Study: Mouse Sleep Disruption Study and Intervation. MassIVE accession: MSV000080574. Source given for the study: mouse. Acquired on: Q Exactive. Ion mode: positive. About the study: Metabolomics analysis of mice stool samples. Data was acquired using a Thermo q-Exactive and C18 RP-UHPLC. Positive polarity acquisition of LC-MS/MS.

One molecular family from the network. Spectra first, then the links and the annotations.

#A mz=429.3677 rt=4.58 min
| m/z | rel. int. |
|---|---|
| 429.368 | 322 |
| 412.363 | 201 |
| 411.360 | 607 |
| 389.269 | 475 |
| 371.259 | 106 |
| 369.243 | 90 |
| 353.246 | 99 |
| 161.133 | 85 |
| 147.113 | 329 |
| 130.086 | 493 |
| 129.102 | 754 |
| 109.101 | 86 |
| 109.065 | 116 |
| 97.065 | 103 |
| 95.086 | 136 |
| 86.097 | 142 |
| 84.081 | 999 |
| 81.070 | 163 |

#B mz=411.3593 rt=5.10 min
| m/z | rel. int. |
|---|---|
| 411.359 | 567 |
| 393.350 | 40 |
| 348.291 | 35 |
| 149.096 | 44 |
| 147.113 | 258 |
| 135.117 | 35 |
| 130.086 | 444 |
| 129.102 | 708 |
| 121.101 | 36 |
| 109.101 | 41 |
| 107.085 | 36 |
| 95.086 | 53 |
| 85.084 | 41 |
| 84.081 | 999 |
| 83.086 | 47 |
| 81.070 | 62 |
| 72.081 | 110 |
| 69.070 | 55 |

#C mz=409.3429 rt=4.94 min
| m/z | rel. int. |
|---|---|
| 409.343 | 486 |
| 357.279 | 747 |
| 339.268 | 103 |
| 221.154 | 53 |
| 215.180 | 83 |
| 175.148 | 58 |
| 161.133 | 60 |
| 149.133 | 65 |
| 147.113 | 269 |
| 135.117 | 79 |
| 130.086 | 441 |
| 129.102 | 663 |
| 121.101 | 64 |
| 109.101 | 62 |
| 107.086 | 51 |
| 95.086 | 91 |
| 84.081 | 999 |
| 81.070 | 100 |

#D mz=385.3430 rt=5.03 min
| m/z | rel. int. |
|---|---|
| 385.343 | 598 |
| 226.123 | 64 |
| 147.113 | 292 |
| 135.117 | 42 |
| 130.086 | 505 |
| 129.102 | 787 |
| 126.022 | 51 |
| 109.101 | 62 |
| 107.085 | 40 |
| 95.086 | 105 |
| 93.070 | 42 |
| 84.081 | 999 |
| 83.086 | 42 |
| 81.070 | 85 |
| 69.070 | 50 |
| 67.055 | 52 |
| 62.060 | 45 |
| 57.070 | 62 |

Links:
B - C: 2.016 (+H2)
C - D: 24.000 (+C2)
A - B: 18.008 (+H2O)

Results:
C: Level 3: C24H44N2O3 | [M+H]+ | FA 18:2 amide of lysine or isomer.
B: Likely formula C24H46N2O3 ([M+H]+, ion C24H47N2O3+).
D: Neutral formula C22H44N2O3 ([M+H]+); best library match Lys-C16:0, SMILES CCCCCCCCCCCCCCCC(=O)NC(CCCCN)C(=O)O. Ambiguous: CCCCCCCCCCCCCCCC(=O)NCCCCC(N)C(=O)O fits too.
A: Likely formula C24H48N2O4 ([M+H]+, ion C24H49N2O4+). Estimated probability 0.96.
